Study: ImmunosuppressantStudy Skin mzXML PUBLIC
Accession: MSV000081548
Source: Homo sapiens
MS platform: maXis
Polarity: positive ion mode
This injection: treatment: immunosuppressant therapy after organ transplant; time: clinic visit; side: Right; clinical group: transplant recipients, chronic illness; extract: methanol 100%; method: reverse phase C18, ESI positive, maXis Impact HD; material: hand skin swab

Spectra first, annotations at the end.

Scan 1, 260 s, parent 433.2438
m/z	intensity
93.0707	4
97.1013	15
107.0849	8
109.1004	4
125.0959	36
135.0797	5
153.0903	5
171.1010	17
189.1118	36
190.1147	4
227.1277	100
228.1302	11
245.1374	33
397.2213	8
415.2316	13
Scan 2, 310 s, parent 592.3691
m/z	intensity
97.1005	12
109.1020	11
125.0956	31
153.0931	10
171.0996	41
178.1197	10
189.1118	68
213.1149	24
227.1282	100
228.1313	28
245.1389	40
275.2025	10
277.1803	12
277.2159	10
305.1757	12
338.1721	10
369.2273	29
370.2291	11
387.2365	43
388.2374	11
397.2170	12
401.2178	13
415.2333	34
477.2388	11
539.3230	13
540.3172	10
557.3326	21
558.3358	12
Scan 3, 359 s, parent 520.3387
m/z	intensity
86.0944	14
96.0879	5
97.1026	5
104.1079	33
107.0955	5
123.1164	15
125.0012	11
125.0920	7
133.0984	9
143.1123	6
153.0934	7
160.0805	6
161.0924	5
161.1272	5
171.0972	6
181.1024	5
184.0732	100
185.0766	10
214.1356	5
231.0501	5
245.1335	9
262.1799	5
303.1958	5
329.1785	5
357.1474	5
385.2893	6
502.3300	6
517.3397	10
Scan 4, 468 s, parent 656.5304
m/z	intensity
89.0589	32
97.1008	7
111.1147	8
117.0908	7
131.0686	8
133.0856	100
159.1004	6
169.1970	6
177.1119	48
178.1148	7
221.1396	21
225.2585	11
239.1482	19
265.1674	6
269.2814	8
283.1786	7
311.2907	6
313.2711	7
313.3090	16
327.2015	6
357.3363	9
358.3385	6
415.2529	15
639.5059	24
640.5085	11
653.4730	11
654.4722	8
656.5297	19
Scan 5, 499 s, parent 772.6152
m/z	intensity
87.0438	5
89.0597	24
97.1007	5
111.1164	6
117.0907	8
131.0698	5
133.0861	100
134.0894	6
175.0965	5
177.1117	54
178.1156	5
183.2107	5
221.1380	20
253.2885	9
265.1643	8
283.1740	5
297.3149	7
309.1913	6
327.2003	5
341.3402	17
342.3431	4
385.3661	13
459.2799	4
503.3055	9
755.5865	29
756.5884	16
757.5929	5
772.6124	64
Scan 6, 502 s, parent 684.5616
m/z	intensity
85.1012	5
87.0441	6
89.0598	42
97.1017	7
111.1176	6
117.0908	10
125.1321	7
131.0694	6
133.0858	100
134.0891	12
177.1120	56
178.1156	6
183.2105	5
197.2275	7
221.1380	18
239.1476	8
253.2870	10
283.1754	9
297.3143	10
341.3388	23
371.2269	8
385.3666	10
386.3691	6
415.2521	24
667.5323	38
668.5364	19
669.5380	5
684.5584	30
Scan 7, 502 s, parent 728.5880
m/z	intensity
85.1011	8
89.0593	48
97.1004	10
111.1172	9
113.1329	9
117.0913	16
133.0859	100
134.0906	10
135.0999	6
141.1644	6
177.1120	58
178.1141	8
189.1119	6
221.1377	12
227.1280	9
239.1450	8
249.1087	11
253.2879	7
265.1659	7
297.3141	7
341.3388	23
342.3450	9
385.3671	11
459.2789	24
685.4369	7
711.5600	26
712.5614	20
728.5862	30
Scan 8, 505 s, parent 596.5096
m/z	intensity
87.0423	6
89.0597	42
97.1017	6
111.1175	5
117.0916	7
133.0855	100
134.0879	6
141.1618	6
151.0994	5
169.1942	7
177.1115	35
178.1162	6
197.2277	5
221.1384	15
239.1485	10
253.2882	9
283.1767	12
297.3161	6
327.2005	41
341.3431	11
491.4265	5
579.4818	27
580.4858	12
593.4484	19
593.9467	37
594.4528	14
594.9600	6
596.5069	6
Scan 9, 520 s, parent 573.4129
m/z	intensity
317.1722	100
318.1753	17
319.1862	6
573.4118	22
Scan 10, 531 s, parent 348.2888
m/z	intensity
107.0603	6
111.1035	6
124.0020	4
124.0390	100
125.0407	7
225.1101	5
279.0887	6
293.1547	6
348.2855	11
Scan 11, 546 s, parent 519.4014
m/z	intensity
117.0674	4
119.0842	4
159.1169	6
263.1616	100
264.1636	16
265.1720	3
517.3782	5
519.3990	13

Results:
1 (433.2438): Best ion formula, uncertain: C21H37O9+.
Assigned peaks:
- 97.1013 C7H13+
- 107.0849 C8H11+
- 109.1004 C8H13+
- 125.0959 C8H13O+
- 135.0797 C9H11O+
- 153.0903 C9H13O2+
- 171.1010 C9H15O3+
- 189.1118 C9H17O4+
- 227.1277 C12H19O4+
- 245.1374 C12H21O5+
- 397.2213 C21H33O7+
- 415.2316 C21H35O8+
2 (592.3691): The ion is C29H54NO11+. Confidence 0.94.
Assigned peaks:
- 97.1005 C7H13+
- 109.1020 C8H13+
- 125.0956 C8H13O+
- 189.1118 C9H17O4+
- 213.1149 C14H15NO+•
- 227.1282 C12H19O4+
- 245.1389 C12H21O5+
- 275.2025 C18H27O2+
- 277.1803 C17H25O3+
- 277.2159 C18H29O2+
- 305.1757 C18H25O4+
- 369.2273 C20H33O6+
- 387.2365 C20H35O7+
- 401.2178 C20H33O8+
- 415.2333 C21H35O8+
- 539.3230 C29H47O9+
- 540.3172 C28H46NO9+
- 557.3326 C29H49O10+
3 (520.3387): Fragments are those of a lysophosphatidylcholine. Mass fits LPC 18:2, C26H50NO7P, as [M+H]+.
Assigned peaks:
- 104.1079 C5H14NO+
- 123.1164 C9H15+
- 181.1024 C14H13+
- 184.0732 C5H15NO4P+
- 245.1335 C19H17+
- 262.1799 C16H24NO2+
- 502.3300 C26H49NO6P+
4 (656.5304): C34H74NO10+; most likely C34H70O10 as [M+NH4]+. No structure assigned. Class: Organooxygen compounds. Confidence 0.96.
Chance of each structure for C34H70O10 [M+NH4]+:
- CCCCCCCCCCCCCCCCOCCOCCOCCOCCOCCOCCOCCOCCOCCO 0.43
- something else 0.57
Assigned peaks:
- 97.1008 C7H13+
- 117.0908 C6H13O2+
- 225.2585 C16H33+
- 239.1482 C10H23O6+
- 313.3090 C20H41O2+
- 327.2015 C14H31O8+
- 357.3363 C22H45O3+
- 415.2529 C18H39O10+
- 639.5059 C34H71O10+
- 656.5297 C34H74NO10+ precursor
5 (772.6152): C40H86NO12+; most likely C40H82O12 as [M+NH4]+. No structure assigned. Confidence 0.98.
Chance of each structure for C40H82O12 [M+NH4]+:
- CCCCCCCCCCCCCCCCCCOCCOCCOCCOCCOCCOCCOCCOCCOCCOCCOCCO 0.45
- something else 0.55
Assigned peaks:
- 87.0438 C4H7O2+
- 89.0597 C4H9O2+
- 97.1007 C7H13+
- 111.1164 C8H15+
- 117.0907 C6H13O2+
- 131.0698 C6H11O3+
- 133.0861 C6H13O3+
- 175.0965 C8H15O4+
- 177.1117 C8H17O4+
- 183.2107 C13H27+
- 221.1380 C10H21O5+
- 253.2885 C18H37+
- 265.1643 C12H25O6+
- 283.1740 C12H27O7+
- 297.3149 C20H41O+
- 309.1913 C14H29O7+
- 327.2003 C14H31O8+
- 341.3402 C22H45O2+
- 385.3661 C24H49O3+
- 459.2799 C20H43O11+
- 503.3055 C22H47O12+
- 755.5865 C40H83O12+
- 756.5884 C39H82NO12+
- 772.6124 C40H86NO12+ precursor
6 (684.5616): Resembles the [M+NH4]+ spectrum of Polidocanol (CCCCCCCCCCCCOCCOCCOCCOCCOCCOCCOCCOCCOCCO, m/z 600.4681); the precursor differs by +C6H12. That gives C36H74O10 ([M+NH4]+). Probably C6H12 more (longer chain); the site is not known. Treat the relationship as a lead only.
Assigned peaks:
- 85.1012 C6H13+
- 87.0441 C4H7O2+
- 97.1017 C7H13+
- 111.1176 C8H15+
- 117.0908 C6H13O2+
- 125.1321 C9H17+
- 131.0694 C6H11O3+
- 183.2105 C13H27+
- 197.2275 C14H29+
- 239.1476 C10H23O6+
- 283.1754 C12H27O7+
- 297.3143 C20H41O+
- 371.2269 C16H35O9+
- 415.2521 C18H39O10+
- 667.5323 C36H75O10+
- 684.5584 C36H78NO10+ precursor
7 (728.5880): The ion is C38H82NO11+. Confidence 0.98.
Assigned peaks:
- 85.1011 C6H13+
- 97.1004 C7H13+
- 111.1172 C8H15+
- 113.1329 C8H17+
- 117.0913 C6H13O2+
- 141.1644 C10H21+
- 189.1119 C9H17O4+
- 227.1280 C12H19O4+
- 253.2879 C18H37+
- 265.1659 C12H25O6+
- 297.3141 C20H41O+
- 385.3671 C24H49O3+
- 459.2789 C20H43O11+
- 711.5600 C38H79O11+
- 712.5614 C37H78NO11+
- 728.5862 C38H82NO11+ precursor
8 (596.5096): C32H70NO8+; most likely C32H66O8 as [M+NH4]+. No structure assigned. Confidence 0.96.
Chance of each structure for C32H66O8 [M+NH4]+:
- CCCCCCCCCCCCCCCCCCOCCOCCOCCOCCOCCOCCOCCO 0.39
- something else 0.61
Assigned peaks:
- 97.1017 C7H13+
- 111.1175 C8H15+
- 117.0916 C6H13O2+
- 169.1942 C12H25+
- 197.2277 C14H29+
- 239.1485 C10H23O6+
- 253.2882 C18H37+
- 283.1767 C12H27O7+
- 297.3161 C20H41O+
- 327.2005 C14H31O8+
- 579.4818 C32H67O8+
- 596.5069 C32H70NO8+ precursor
9 (573.4129): C33H58NaO6+; most likely C33H58O6 as [M+Na]+. No structure assigned. Confidence 0.91.
Assigned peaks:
- 317.1722 C17H26NaO4+
- 319.1862 C17H28NaO4+
- 573.4118 C33H58NaO6+ precursor
10 (348.2888): The ion is C22H38NO2+. Class: Pyridines and derivatives. Confidence 0.90.
Assigned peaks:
- 124.0390 C6H6NO2+
11 (519.4014): C30H56NaO5+; most likely C30H56O5 as [M+Na]+. No structure assigned. Confidence 0.95.
Assigned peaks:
- 159.1169 C12H15+
- 263.1616 C14H24NaO3+
- 519.3990 C30H56NaO5+ precursor
